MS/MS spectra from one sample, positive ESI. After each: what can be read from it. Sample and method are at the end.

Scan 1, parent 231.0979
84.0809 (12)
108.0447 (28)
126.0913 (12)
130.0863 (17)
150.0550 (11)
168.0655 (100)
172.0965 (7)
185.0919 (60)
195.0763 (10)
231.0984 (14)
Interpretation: C9H15N2O5+; most likely C9H14N2O5 as [M+H]+. No structure assigned. Likely class: Carboxylic acids and derivatives. Observed at 1.1 min.
Fragment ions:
231.0984: C9H15N2O5+ (precursor)
195.0763: C9H11N2O3+
185.0919: C8H13N2O3+
172.0965: C8H14NO3+
168.0655: C8H10NO3+
150.0550: C8H8NO2+
130.0863: C6H12NO2+
126.0913: C7H12NO+
108.0447: C6H6NO+
84.0809: C5H10N+

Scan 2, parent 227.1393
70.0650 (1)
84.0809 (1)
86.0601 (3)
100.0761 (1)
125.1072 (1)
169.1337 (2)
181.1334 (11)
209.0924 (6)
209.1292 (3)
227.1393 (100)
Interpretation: Composition C11H19N2O3+; not identified further. Observed at 1.3 min.
Fragment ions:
227.1393: C11H19N2O3+ (precursor)
209.1292: C11H17N2O2+
181.1334: C10H17N2O+
169.1337: C9H17N2O+
125.1072: C7H13N2+
100.0761: C5H10NO+
86.0601: C4H8NO+
84.0809: C5H10N+
70.0650: C4H8N+

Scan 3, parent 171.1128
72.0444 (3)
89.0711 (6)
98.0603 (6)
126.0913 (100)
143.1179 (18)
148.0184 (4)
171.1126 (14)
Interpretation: Composition C8H15N2O2+; not identified further. Observed at 2.2 min.
Chance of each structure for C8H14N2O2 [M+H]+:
Levetiracetam, CCC(C(N)=O)N1CCCC1=O (10%)
N-(3-formamidopropyl)but-2-enamide, CC=CC(=O)NCCCNC=O (3%)
not listed (87%)
Fragment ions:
171.1126: C8H15N2O2+ (precursor)
143.1179: C7H15N2O+
126.0913: C7H12NO+
98.0603: C5H8NO+
89.0711: C3H9N2O+

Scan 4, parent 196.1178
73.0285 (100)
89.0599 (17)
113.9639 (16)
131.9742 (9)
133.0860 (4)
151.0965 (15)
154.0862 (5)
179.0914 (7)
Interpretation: C7H18NO5+; most likely C7H14O5 as [M+NH4]+. No structure assigned. Observed at 2.5 min.
Chance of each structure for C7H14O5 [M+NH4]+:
2-[2-(2-hydroxyethoxy)ethoxy]ethyl formate, O=COCCOCCOCCO (44%)
not listed (56%)
Fragment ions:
179.0914: C7H15O5+
151.0965: C6H15O4+
89.0599: C4H9O2+
73.0285: C3H5O2+

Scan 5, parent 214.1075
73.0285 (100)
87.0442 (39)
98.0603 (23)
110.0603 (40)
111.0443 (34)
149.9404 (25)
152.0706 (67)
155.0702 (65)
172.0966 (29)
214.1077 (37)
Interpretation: Composition C10H16NO4+; not identified further. Observed at 2.6 min.
Fragment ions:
214.1077: C10H16NO4+ (precursor)
172.0966: C8H14NO3+
155.0702: C8H11O3+
152.0706: C8H10NO2+
111.0443: C6H7O2+
110.0603: C6H8NO+
98.0603: C5H8NO+
87.0442: C4H7O2+
73.0285: C3H5O2+

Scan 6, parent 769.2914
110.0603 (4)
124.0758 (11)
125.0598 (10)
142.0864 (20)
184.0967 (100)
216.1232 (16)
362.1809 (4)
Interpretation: No annotation. Observed at 2.6 min.

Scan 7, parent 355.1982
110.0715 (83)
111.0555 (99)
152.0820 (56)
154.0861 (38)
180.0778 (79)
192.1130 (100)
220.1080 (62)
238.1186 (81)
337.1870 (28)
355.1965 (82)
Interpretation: C16H27N4O5+; most likely C16H26N4O5 as [M+H]+. No structure assigned. Likely class: Carboxylic acids and derivatives. Observed at 2.7 min.
Chance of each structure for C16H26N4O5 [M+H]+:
CCC(O)CC(=O)NC(Cc1cnc[nH]1)C(=O)NC(C(=O)O)C(C)C (in silico) (16%)
not listed (84%)
Fragment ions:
355.1965: C16H27N4O5+ (precursor)
337.1870: C16H25N4O4+
238.1186: C11H16N3O3+
220.1080: C11H14N3O2+
192.1130: C10H14N3O+
180.0778: C8H10N3O2+
154.0861: C8H12NO2+
152.0820: C7H10N3O+
111.0555: C5H7N2O+
110.0715: C5H8N3+

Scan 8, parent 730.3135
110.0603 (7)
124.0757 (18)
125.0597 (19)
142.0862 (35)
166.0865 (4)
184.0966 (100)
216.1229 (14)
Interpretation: Composition C30H52NO19+; not identified further. Likely class: Organooxygen compounds. Observed at 2.7 min.
Fragment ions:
216.1229: C10H18NO4+
184.0966: C9H14NO3+
166.0865: C9H12NO2+
142.0862: C7H12NO2+
125.0597: C7H9O2+
124.0757: C7H10NO+
110.0603: C6H8NO+

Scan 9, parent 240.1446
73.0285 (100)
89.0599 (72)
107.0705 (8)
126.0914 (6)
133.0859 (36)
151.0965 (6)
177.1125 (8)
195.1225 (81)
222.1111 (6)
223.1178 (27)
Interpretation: Composition C9H22NO6+; not identified further. Likely class: Carboxylic acids and derivatives. Observed at 2.9 min.
Fragment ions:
223.1178: C9H19O6+
195.1225: C8H19O5+
177.1125: C8H17O4+
151.0965: C6H15O4+
133.0859: C6H13O3+
107.0705: C4H11O3+
89.0599: C4H9O2+
73.0285: C3H5O2+

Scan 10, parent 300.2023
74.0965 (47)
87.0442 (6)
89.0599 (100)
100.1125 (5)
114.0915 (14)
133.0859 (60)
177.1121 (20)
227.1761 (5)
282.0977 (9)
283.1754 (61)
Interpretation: Composition C12H30NO7+; not identified further. Observed at 2.9 min.
Fragment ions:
283.1754: C12H27O7+
133.0859: C6H13O3+
89.0599: C4H9O2+
87.0442: C4H7O2+

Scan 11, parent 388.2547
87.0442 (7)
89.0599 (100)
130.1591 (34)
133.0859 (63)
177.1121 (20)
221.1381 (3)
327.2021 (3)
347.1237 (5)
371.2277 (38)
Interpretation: Composition C16H38NO9+; not identified further. Likely class: Organooxygen compounds. Observed at 3.2 min.
Fragment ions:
371.2277: C16H35O9+
177.1121: C8H17O4+
133.0859: C6H13O3+
89.0599: C4H9O2+
87.0442: C4H7O2+

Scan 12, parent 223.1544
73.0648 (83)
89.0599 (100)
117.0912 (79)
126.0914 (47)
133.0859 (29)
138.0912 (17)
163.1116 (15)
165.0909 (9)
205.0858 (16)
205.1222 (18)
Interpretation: C10H23O5+; most likely C10H22O5 as [M+H]+. No structure assigned. Observed at 3.3 min.
Chance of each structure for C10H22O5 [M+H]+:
3,6,9,12-Tetraoxatetradecan-1-ol, CCOCCOCCOCCOCCO (50%)
not listed (50%)
Fragment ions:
133.0859: C6H13O3+
117.0912: C6H13O2+
89.0599: C4H9O2+
73.0648: C4H9O+

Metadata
Species named by the depositors: Cyanobacteria
Mass spectrometer: Q Exactive
Preparation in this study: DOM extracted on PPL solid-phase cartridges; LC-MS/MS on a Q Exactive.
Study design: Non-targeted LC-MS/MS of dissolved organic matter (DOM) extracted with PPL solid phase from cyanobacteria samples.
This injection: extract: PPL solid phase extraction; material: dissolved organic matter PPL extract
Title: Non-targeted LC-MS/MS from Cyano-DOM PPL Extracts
